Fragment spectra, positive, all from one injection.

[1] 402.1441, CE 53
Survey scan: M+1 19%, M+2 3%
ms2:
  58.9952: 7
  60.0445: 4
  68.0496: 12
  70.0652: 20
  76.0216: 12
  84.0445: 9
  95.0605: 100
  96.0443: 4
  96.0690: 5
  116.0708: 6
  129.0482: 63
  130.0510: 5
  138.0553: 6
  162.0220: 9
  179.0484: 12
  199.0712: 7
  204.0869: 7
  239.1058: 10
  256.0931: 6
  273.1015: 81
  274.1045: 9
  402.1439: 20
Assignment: Likely formula C15H23N5O6S ([M+H]+, ion C15H24N5O6S+). Class: Carboxylic acids and derivatives. It comes off at 13.5 min.
Possible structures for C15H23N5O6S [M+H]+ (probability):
  Cc1[nH]cnc1CSCC(NC(=O)CCC(N)C(=O)O)C(=O)NCC(=O)O (in silico): 11%
  something else: 89%
Annotated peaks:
  m/z 58.9952 C2H3S+
  m/z 60.0445 C2H6NO+
  m/z 68.0496 C4H6N+
  m/z 70.0652 C4H8N+
  m/z 76.0216 C2H6NS+
  m/z 84.0445 C4H6NO+
  m/z 95.0605 C5H7N2+
  m/z 96.0443 C5H6NO+
  m/z 116.0708 C5H10NO2+
  m/z 129.0482 C5H9N2S+
  m/z 138.0553 C7H8NO2+
  m/z 162.0220 C5H8NO3S+
  m/z 199.0712 C8H11N2O4+
  m/z 204.0869 C8H14NO5+
  m/z 239.1058 C8H19N2O4S+
  m/z 256.0931 C10H14N3O5+
  m/z 273.1015 C10H17N4O3S+
  m/z 402.1439 precursor

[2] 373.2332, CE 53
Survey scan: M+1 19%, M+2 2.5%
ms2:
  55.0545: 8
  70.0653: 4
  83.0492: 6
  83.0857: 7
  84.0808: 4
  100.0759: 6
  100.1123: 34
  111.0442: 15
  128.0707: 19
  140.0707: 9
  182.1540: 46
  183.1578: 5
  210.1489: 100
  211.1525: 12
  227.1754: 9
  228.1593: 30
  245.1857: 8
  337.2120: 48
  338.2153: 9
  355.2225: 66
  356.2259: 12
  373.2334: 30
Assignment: Ion formula C18H33N2O6+; adduct and structure open. It comes off at 13.3 min.
Annotated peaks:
  m/z 55.0545 C4H7+
  m/z 70.0653 C4H8N+
  m/z 83.0492 C5H7O+
  m/z 83.0857 C6H11+
  m/z 84.0808 C5H10N+
  m/z 100.0759 C5H10NO+
  m/z 100.1123 C6H14N+
  m/z 111.0442 C6H7O2+
  m/z 128.0707 C6H10NO2+
  m/z 140.0707 C7H10NO2+
  m/z 182.1540 C11H20NO+
  m/z 210.1489 C12H20NO2+
  m/z 227.1754 C12H23N2O2+
  m/z 228.1593 C12H22NO3+
  m/z 245.1857 C12H25N2O3+
  m/z 337.2120 C18H29N2O4+ (loss of 2 H2O)
  m/z 355.2225 C18H31N2O5+ (loss of H2O)
  m/z 373.2334 precursor

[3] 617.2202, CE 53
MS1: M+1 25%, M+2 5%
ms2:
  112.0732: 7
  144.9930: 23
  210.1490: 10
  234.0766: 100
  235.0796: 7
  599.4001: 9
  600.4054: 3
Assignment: Not annotated. It comes off at 13.1 min.

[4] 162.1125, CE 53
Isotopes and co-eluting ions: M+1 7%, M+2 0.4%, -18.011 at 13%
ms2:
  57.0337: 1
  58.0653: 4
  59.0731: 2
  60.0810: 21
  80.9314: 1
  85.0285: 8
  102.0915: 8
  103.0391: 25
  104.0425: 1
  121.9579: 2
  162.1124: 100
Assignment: Ion formula C7H16NO3+; adduct and structure open. Class: Organonitrogen compounds. It comes off at 12.9 min.
Annotated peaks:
  m/z 57.0337 C3H5O+
  m/z 58.0653 C3H8N+
  m/z 60.0810 C3H10N+
  m/z 85.0285 C4H5O2+ (loss of C3H11NO)
  m/z 102.0915 C5H12NO+ (loss of C2H4O2)
  m/z 103.0391 C4H7O3+ (loss of C3H9N)
  m/z 162.1124 precursor

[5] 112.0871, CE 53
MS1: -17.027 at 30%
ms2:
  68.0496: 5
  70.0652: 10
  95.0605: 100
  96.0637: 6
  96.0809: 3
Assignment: Likely formula C5H9N3 ([M+H]+, ion C5H10N3+). It comes off at 12.9 min.
Possible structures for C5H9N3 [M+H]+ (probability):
  Histamine, NCCc1c[nH]cn1: 41%
  something else: 59%
Annotated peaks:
  m/z 68.0496 C4H6N+ (loss of CH4N2)
  m/z 70.0652 C4H8N+ (loss of CH2N2)
  m/z 95.0605 C5H7N2+ (loss of NH3)

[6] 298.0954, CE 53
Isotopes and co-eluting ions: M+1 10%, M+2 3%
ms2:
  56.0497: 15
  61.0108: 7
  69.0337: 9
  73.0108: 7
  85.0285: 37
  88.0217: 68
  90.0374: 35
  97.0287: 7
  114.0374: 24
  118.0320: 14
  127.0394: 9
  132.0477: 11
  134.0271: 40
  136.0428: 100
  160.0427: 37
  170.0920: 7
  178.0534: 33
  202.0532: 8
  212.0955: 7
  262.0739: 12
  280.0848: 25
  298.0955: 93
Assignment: Likely formula C10H19NO7S ([M+H]+, ion C10H20NO7S+). It comes off at 13.2 min.
Possible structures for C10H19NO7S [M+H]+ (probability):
  NC(CCSC1OC(CO)C(O)C(O)C1O)C(=O)O (in silico): 8%
  O=C(O)C(CCS)NC1OC(CO)C(O)C(O)C1O (in silico): 7%
  something else: 85%
Annotated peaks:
  m/z 56.0497 C3H6N+
  m/z 61.0108 C2H5S+
  m/z 69.0337 C4H5O+
  m/z 73.0108 C3H5S+
  m/z 85.0285 C4H5O2+
  m/z 88.0217 C3H6NS+
  m/z 90.0374 C3H8NS+
  m/z 97.0287 C5H5O2+
  m/z 114.0374 C5H8NS+
  m/z 118.0320 C4H8NOS+
  m/z 127.0394 C6H7O3+
  m/z 132.0477 C5H10NOS+
  m/z 134.0271 C4H8NO2S+
  m/z 136.0428 C4H10NO2S+
  m/z 160.0427 C6H10NO2S+
  m/z 178.0534 C6H12NO3S+
  m/z 202.0532 C8H12NO3S+ (loss of C2H8O4)
  m/z 212.0955 C7H18NO4S+ (loss of C3H2O3)
  m/z 262.0739 C10H16NO5S+ (loss of 2 H2O)
  m/z 280.0848 C10H18NO6S+ (loss of H2O)
  m/z 298.0955 precursor

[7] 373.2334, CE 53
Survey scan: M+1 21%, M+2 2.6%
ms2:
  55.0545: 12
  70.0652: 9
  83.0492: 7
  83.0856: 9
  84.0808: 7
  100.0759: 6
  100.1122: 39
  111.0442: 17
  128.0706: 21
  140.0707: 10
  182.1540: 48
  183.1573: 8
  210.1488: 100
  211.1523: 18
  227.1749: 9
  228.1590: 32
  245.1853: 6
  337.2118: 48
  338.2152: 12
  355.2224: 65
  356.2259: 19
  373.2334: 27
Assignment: Ion formula C18H33N2O6+; adduct and structure open. It comes off at 13.4 min.
Annotated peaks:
  m/z 55.0545 C4H7+
  m/z 70.0652 C4H8N+
  m/z 83.0492 C5H7O+
  m/z 83.0856 C6H11+
  m/z 84.0808 C5H10N+
  m/z 100.0759 C5H10NO+
  m/z 100.1122 C6H14N+
  m/z 111.0442 C6H7O2+
  m/z 128.0706 C6H10NO2+
  m/z 140.0707 C7H10NO2+
  m/z 182.1540 C11H20NO+
  m/z 210.1488 C12H20NO2+
  m/z 227.1749 C12H23N2O2+
  m/z 228.1590 C12H22NO3+
  m/z 245.1853 C12H25N2O3+
  m/z 337.2118 C18H29N2O4+ (loss of 2 H2O)
  m/z 355.2224 C18H31N2O5+ (loss of H2O)
  m/z 373.2334 precursor

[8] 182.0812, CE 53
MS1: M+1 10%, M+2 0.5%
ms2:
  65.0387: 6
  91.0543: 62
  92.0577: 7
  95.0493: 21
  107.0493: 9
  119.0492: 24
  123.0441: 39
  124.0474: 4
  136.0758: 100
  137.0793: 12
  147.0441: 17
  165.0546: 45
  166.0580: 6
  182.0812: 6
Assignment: [M+H]+ of Tyrosine (C9H11NO3); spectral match. NC(Cc1ccc(O)cc1)C(=O)O No standard was run, so an isomer is possible. Belongs to Carboxylic acids and derivatives. It comes off at 13.1 min.
Annotated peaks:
  m/z 65.0387 C5H5+
  m/z 91.0543 C7H7+ (loss of C2H5NO3)
  m/z 95.0493 C6H7O+ (loss of C3H5NO2)
  m/z 107.0493 C7H7O+ (loss of C2H5NO2)
  m/z 119.0492 C8H7O+ (loss of CH5NO2)
  m/z 123.0441 C7H7O2+ (loss of C2H5NO)
  m/z 136.0758 C8H10NO+ (loss of CH2O2)
  m/z 147.0441 C9H7O2+ (loss of H2O + NH3)
  m/z 165.0546 C9H9O3+ (loss of NH3)
  m/z 182.0812 precursor

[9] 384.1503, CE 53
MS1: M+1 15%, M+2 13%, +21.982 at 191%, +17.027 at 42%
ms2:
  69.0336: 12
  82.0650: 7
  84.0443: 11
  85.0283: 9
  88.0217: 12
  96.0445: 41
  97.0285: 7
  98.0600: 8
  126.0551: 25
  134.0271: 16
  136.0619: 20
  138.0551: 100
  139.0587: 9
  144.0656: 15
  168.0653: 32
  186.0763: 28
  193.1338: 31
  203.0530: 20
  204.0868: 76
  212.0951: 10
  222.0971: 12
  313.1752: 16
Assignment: Gal.beta.1-4GlcNAc, CC(=O)NC1C(O)OC(CO)C(OC2OC(CO)C(O)C(O)C2O)C1O or a close isomer (C14H25NO11, [M+H]+). It comes off at 13.3 min.
Possible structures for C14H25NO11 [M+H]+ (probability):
  Gal.beta.1-4GlcNAc, CC(=O)NC1C(O)OC(CO)C(OC2OC(CO)C(O)C(O)C2O)C1O: 26%
  Glycan Lacto-N-biose, CC(=O)NC1C(O)OC(CO)C(O)C1OC1OC(CO)C(O)C(O)C1O: 14%
  beta-Galp-(1->6)-GlcNAcp, CC(=O)NC1C(O)OC(COC2OC(CO)C(O)C(O)C2O)C(O)C1O: 7%
  beta-GalpNAc-(1->2)-Galp, CC(=O)NC1C(OC2C(O)OC(CO)C(O)C2O)OC(CO)C(O)C1O: 3%
  something else: 50%
Annotated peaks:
  m/z 69.0336 C4H5O+
  m/z 82.0650 C5H8N+
  m/z 84.0443 C4H6NO+
  m/z 85.0283 C4H5O2+
  m/z 96.0445 C5H6NO+
  m/z 97.0285 C5H5O2+
  m/z 98.0600 C5H8NO+
  m/z 126.0551 C6H8NO2+
  m/z 138.0551 C7H8NO2+
  m/z 144.0656 C6H10NO3+
  m/z 168.0653 C8H10NO3+
  m/z 186.0763 C8H12NO4+
  m/z 204.0868 C8H14NO5+
  m/z 222.0971 C8H16NO6+

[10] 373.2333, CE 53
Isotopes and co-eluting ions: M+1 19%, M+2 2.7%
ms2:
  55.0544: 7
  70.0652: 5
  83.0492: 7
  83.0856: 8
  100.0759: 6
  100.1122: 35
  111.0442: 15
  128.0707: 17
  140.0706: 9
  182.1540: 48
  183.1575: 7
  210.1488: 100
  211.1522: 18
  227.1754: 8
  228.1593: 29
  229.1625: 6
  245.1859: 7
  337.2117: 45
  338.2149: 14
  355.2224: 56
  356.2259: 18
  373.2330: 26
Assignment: Ion formula C18H33N2O6+; adduct and structure open. It comes off at 13.1 min.
Annotated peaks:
  m/z 55.0544 C4H7+
  m/z 70.0652 C4H8N+
  m/z 83.0492 C5H7O+
  m/z 83.0856 C6H11+
  m/z 100.0759 C5H10NO+
  m/z 100.1122 C6H14N+
  m/z 111.0442 C6H7O2+
  m/z 128.0707 C6H10NO2+
  m/z 140.0706 C7H10NO2+
  m/z 182.1540 C11H20NO+
  m/z 210.1488 C12H20NO2+
  m/z 227.1754 C12H23N2O2+
  m/z 228.1593 C12H22NO3+
  m/z 245.1859 C12H25N2O3+
  m/z 337.2117 C18H29N2O4+ (loss of 2 H2O)
  m/z 355.2224 C18H31N2O5+ (loss of H2O)
  m/z 373.2330 precursor

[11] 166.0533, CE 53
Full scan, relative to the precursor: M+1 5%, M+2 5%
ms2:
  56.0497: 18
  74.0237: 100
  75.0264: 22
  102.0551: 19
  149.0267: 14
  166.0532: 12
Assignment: Methionine sulfoxide, C5H11NO3S, [M+H]+, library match (level 2). SMILES CS(=O)CCC(N)C(=O)O. It comes off at 13.3 min.
Annotated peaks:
  m/z 56.0497 C3H6N+
  m/z 74.0237 C2H4NO2+ (loss of C3H8OS)
  m/z 102.0551 C4H8NO2+ (*CCC(N)C(=O)O)
  m/z 149.0267 C5H9O3S+ (loss of NH3)
  m/z 166.0532 precursor

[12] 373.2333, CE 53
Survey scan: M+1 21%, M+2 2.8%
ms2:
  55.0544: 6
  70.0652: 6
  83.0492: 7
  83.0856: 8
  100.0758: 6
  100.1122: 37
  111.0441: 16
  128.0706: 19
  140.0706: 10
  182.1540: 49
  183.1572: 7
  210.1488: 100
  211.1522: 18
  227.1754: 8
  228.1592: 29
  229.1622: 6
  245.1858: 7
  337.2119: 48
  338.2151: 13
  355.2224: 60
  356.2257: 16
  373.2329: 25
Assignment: Ion formula C18H33N2O6+; adduct and structure open. It comes off at 12.8 min.
Annotated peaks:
  m/z 55.0544 C4H7+
  m/z 70.0652 C4H8N+
  m/z 83.0492 C5H7O+
  m/z 83.0856 C6H11+
  m/z 100.0758 C5H10NO+
  m/z 100.1122 C6H14N+
  m/z 111.0441 C6H7O2+
  m/z 128.0706 C6H10NO2+
  m/z 140.0706 C7H10NO2+
  m/z 182.1540 C11H20NO+
  m/z 210.1488 C12H20NO2+
  m/z 227.1754 C12H23N2O2+
  m/z 228.1592 C12H22NO3+
  m/z 245.1858 C12H25N2O3+
  m/z 337.2119 C18H29N2O4+ (loss of 2 H2O)
  m/z 355.2224 C18H31N2O5+ (loss of H2O)
  m/z 373.2329 precursor

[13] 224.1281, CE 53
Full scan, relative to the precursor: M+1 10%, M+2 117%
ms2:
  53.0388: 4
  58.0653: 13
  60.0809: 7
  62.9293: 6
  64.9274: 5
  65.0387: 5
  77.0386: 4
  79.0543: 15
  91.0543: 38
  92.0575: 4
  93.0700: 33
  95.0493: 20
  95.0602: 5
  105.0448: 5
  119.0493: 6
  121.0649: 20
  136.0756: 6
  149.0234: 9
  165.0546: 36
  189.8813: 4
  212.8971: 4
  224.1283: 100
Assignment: Ion formula C12H18NO3+; adduct and structure open. It comes off at 13.4 min.
Possible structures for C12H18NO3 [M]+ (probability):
  tyrosine betaine, C[N+](C)(C)C(Cc1ccc(O)cc1)C(=O)O: 10%
  C[N+](C)(C)CC(OC(=O)O)c1ccccc1 (in silico): 5%
  something else: 85%
Annotated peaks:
  m/z 53.0388 C4H5+
  m/z 58.0653 C3H8N+
  m/z 60.0809 C3H10N+
  m/z 65.0387 C5H5+
  m/z 77.0386 C6H5+
  m/z 79.0543 C6H7+
  m/z 91.0543 C7H7+
  m/z 93.0700 C7H9+
  m/z 95.0493 C6H7O+
  m/z 119.0493 C8H7O+
  m/z 121.0649 C8H9O+
  m/z 136.0756 C8H10NO+ (loss of C4H8O2)
  m/z 165.0546 C9H9O3+ (loss of C3H9N)
  m/z 224.1283 precursor

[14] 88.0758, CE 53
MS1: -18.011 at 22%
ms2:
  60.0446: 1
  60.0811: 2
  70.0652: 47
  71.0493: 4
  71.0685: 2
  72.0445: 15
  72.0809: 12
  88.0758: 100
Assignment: Ion formula C4H10NO+; adduct and structure open. It comes off at 12.9 min.
Annotated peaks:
  m/z 70.0652 C4H8N+ (loss of H2O)
  m/z 71.0493 C4H7O+ (loss of NH3)
  m/z 72.0445 C3H6NO+ (loss of CH4)
  m/z 88.0758 precursor

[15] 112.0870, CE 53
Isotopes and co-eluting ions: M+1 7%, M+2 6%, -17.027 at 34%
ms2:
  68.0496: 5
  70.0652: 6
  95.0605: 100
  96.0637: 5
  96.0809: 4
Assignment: Ion formula C5H10N3+; adduct and structure open. It comes off at 13.3 min.
Annotated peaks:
  m/z 68.0496 C4H6N+ (loss of CH4N2)
  m/z 70.0652 C4H8N+ (loss of CH2N2)
  m/z 95.0605 C5H7N2+ (loss of NH3)

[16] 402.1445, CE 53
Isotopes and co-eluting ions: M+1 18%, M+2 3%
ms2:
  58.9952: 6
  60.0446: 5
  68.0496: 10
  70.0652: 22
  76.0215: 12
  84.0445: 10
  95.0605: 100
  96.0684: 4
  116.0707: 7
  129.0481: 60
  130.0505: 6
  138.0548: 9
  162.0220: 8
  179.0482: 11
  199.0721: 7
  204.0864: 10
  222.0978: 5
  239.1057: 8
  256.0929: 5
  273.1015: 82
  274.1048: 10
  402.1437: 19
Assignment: Likely formula C15H23N5O6S ([M+H]+, ion C15H24N5O6S+). Class: Carboxylic acids and derivatives. It comes off at 13.4 min.
Possible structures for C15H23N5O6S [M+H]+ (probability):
  Cc1[nH]cnc1CSCC(NC(=O)CCC(N)C(=O)O)C(=O)NCC(=O)O (in silico): 11%
  something else: 89%
Annotated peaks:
  m/z 58.9952 C2H3S+
  m/z 60.0446 C2H6NO+
  m/z 68.0496 C4H6N+
  m/z 70.0652 C4H8N+
  m/z 76.0215 C2H6NS+
  m/z 84.0445 C4H6NO+
  m/z 95.0605 C5H7N2+
  m/z 116.0707 C5H10NO2+
  m/z 129.0481 C5H9N2S+
  m/z 138.0548 C7H8NO2+
  m/z 162.0220 C5H8NO3S+
  m/z 179.0482 C5H11N2O3S+
  m/z 199.0721 C8H11N2O4+
  m/z 204.0864 C8H14NO5+
  m/z 239.1057 C8H19N2O4S+
  m/z 256.0929 C10H14N3O5+
  m/z 273.1015 C10H17N4O3S+
  m/z 402.1437 precursor

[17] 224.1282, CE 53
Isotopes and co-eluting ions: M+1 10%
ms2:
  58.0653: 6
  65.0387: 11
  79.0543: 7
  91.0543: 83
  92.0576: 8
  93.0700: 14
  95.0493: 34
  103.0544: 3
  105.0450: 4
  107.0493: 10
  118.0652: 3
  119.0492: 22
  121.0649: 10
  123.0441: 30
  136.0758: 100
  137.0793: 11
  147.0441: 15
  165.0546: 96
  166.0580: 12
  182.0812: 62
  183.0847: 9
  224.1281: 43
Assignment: Ion formula C12H18NO3+; adduct and structure open. It comes off at 13.0 min.
Annotated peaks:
  m/z 58.0653 C3H8N+
  m/z 65.0387 C5H5+
  m/z 79.0543 C6H7+
  m/z 91.0543 C7H7+
  m/z 93.0700 C7H9+
  m/z 95.0493 C6H7O+
  m/z 107.0493 C7H7O+
  m/z 119.0492 C8H7O+
  m/z 121.0649 C8H9O+
  m/z 123.0441 C7H7O2+
  m/z 136.0758 C8H10NO+ (loss of C4H8O2)
  m/z 147.0441 C9H7O2+ (loss of C3H11NO)
  m/z 165.0546 C9H9O3+ (loss of C3H9N)
  m/z 182.0812 C9H12NO3+ (loss of C3H6)
  m/z 224.1281 precursor

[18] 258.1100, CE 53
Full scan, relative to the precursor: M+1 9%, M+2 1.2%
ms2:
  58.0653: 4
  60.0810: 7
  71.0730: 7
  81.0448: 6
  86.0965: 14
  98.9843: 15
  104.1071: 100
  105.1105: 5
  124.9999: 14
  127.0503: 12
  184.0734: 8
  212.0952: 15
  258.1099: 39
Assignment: Level 2: Glycero-3-phosphocholine | C8H20NO6P | [M+H]+ | C[N+](C)(C)CCOP(=O)([O-])OCC(O)CO. It comes off at 13.2 min.
Annotated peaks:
  m/z 58.0653 C3H8N+
  m/z 60.0810 C3H10N+
  m/z 86.0965 C5H12N+
  m/z 98.9843 H4O4P+
  m/z 104.1071 C5H14NO+
  m/z 124.9999 C2H6O4P+
  m/z 184.0734 C5H15NO4P+ (loss of C3H6O2)
  m/z 258.1099 precursor

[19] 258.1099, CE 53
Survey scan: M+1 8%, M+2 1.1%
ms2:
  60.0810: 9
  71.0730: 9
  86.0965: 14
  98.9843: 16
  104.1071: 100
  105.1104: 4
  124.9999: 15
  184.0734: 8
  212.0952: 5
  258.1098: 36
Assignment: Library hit: Glycero-3-phosphocholine; C8H20NO6P; [M+H]+; C[N+](C)(C)CCOP(=O)([O-])OCC(O)CO. It comes off at 13.4 min.
Annotated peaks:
  m/z 60.0810 C3H10N+
  m/z 86.0965 C5H12N+
  m/z 98.9843 H4O4P+
  m/z 104.1071 C5H14NO+
  m/z 124.9999 C2H6O4P+
  m/z 184.0734 C5H15NO4P+ (loss of C3H6O2)
  m/z 258.1098 precursor

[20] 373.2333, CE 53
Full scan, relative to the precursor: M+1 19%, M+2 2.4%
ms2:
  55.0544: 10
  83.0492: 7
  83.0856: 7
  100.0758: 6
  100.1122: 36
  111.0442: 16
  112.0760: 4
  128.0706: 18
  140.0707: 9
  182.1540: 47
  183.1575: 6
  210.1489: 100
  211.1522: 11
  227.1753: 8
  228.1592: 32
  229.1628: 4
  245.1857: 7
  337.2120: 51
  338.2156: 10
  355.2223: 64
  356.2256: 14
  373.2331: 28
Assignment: Ion formula C18H33N2O6+; adduct and structure open. It comes off at 13.0 min.
Annotated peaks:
  m/z 55.0544 C4H7+
  m/z 83.0492 C5H7O+
  m/z 83.0856 C6H11+
  m/z 100.0758 C5H10NO+
  m/z 100.1122 C6H14N+
  m/z 111.0442 C6H7O2+
  m/z 128.0706 C6H10NO2+
  m/z 140.0707 C7H10NO2+
  m/z 182.1540 C11H20NO+
  m/z 210.1489 C12H20NO2+
  m/z 227.1753 C12H23N2O2+
  m/z 228.1592 C12H22NO3+
  m/z 245.1857 C12H25N2O3+
  m/z 337.2120 C18H29N2O4+ (loss of 2 H2O)
  m/z 355.2223 C18H31N2O5+ (loss of H2O)
  m/z 373.2331 precursor

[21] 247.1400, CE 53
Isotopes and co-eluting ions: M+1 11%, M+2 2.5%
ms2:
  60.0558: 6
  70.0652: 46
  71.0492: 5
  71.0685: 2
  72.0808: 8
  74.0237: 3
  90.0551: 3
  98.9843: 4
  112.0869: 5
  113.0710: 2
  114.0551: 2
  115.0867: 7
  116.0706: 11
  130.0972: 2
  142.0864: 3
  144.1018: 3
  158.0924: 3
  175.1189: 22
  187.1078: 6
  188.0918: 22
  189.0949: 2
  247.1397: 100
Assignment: Level 3: related to the [M+H]+ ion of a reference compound, CCC(=O)NC(CCCN=C(N)N)C(=O)O, with +O (+15.9949 Da). Ion C9H19N4O4+, neutral C9H18N4O4. Likely change: an extra oxygen (hydroxylated or oxidized form). The formula is firmer than the structure. It comes off at 13.4 min.
Annotated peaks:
  m/z 70.0652 C4H8N+
  m/z 71.0492 C4H7O+
  m/z 72.0808 C4H10N+
  m/z 74.0237 C2H4NO2+
  m/z 90.0551 C3H8NO2+
  m/z 112.0869 C5H10N3+
  m/z 113.0710 C5H9N2O+
  m/z 115.0867 C5H11N2O+
  m/z 116.0706 C5H10NO2+
  m/z 130.0972 C5H12N3O+
  m/z 142.0864 C7H12NO2+
  m/z 144.1018 C7H14NO2+
  m/z 158.0924 C6H12N3O2+ (loss of C3H7NO2)
  m/z 175.1189 C6H15N4O2+ (loss of C3H4O2)
  m/z 187.1078 C8H15N2O3+ (loss of CH4N2O)
  m/z 188.0918 C8H14NO4+ (loss of CH5N3)
  m/z 247.1397 precursor

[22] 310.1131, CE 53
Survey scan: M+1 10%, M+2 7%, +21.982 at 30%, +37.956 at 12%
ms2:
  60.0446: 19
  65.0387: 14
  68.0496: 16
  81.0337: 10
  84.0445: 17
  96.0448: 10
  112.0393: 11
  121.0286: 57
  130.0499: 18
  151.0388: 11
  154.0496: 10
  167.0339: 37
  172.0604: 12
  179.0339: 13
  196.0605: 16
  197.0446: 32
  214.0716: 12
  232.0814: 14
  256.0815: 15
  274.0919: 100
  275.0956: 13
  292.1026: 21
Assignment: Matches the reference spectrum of N-acetylneuraminate. Formula C11H19NO9, ion [M+H]+, structure CC(=O)NC1C(O)CC(O)(C(=O)O)OC1C(O)C(O)CO. The isomer Aceneuramic acid (CC(=O)NC(C(O)CC(=O)C(=O)O)C(O)C(O)C(O)CO) fits about as well. It comes off at 13.4 min.
Annotated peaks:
  m/z 60.0446 C2H6NO+
  m/z 68.0496 C4H6N+
  m/z 81.0337 C5H5O+
  m/z 84.0445 C4H6NO+
  m/z 96.0448 C5H6NO+
  m/z 112.0393 C5H6NO2+
  m/z 121.0286 C7H5O2+
  m/z 130.0499 C5H8NO3+
  m/z 151.0388 C8H7O3+
  m/z 154.0496 C7H8NO3+
  m/z 167.0339 C8H7O4+
  m/z 172.0604 C7H10NO4+
  m/z 179.0339 C9H7O4+
  m/z 196.0605 C9H10NO4+
  m/z 197.0446 C9H9O5+
  m/z 214.0716 C9H12NO5+ (loss of C2H8O4)
  m/z 232.0814 C9H14NO6+ (loss of C2H6O3)
  m/z 256.0815 C11H14NO6+ (loss of 3 H2O)
  m/z 274.0919 C11H16NO7+ (loss of 2 H2O)
  m/z 292.1026 C11H18NO8+ (loss of H2O)

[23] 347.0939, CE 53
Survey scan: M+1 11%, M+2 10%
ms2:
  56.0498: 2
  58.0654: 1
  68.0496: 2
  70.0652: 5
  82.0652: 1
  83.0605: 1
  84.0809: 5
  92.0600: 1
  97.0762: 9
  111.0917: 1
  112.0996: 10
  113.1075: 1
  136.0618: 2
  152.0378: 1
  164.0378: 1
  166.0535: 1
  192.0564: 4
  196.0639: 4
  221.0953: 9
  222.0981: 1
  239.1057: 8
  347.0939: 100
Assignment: Likely formula C10H22N2O7S2 ([M+H]+, ion C10H23N2O7S2+). Class: Diazinanes. It comes off at 13.4 min.
Possible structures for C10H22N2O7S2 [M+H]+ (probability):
  O=S(=O)(O)CCOCCN1CCN(CCS(=O)(=O)O)CC1 (in silico): 21%
  O=S(=O)(O)CCOS(=O)(=O)CCN1CCN(CCO)CC1: 5%
  something else: 74%
Annotated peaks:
  m/z 56.0498 C3H6N+
  m/z 58.0654 C3H8N+
  m/z 68.0496 C4H6N+
  m/z 70.0652 C4H8N+
  m/z 82.0652 C5H8N+
  m/z 83.0605 C4H7N2+
  m/z 84.0809 C5H10N+
  m/z 97.0762 C5H9N2+
  m/z 111.0917 C6H11N2+
  m/z 113.1075 C6H13N2+
  m/z 152.0378 C4H10NO3S+
  m/z 164.0378 C5H10NO3S+
  m/z 166.0535 C5H12NO3S+
  m/z 196.0639 C6H14NO4S+
  m/z 221.0953 C8H17N2O3S+
  m/z 239.1057 C8H19N2O4S+
  m/z 347.0939 precursor

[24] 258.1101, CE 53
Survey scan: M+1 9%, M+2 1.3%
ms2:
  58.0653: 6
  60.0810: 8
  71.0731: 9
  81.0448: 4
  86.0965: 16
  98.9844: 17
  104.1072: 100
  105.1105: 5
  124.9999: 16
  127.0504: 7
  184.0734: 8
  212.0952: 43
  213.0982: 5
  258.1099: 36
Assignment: Ion formula C8H21NO6P+; adduct and structure open. Class: Glycerophospholipids. It comes off at 13.0 min.
Annotated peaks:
  m/z 58.0653 C3H8N+
  m/z 60.0810 C3H10N+
  m/z 86.0965 C5H12N+
  m/z 98.9844 H4O4P+
  m/z 104.1072 C5H14NO+
  m/z 124.9999 C2H6O4P+
  m/z 184.0734 C5H15NO4P+ (loss of C3H6O2)
  m/z 258.1099 precursor

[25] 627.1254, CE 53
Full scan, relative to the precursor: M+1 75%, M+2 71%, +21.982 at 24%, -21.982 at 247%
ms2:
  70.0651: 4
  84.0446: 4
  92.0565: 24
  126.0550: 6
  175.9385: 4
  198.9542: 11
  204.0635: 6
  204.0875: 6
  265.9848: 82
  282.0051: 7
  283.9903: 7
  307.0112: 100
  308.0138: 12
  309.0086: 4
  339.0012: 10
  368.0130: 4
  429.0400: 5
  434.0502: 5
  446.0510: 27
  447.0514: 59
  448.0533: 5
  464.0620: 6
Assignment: Unassigned. It comes off at 12.8 min.

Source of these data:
Instrument: Thermo Q Exactive Orbitrap
Run type: pooled QC
Method: MS/MS positive mode
Sample: chromatography: HILIC; SeQuant ZIC-pHILIC (150 x 4.2 mm, 5 um); material: Cultured cells
Study: Chemoresistant Cancer Cell Lines are Characterized by Migratory, Amino Acid Metabolism, Protein Catabolism and IFN1 Signalling Perturbations
Accession: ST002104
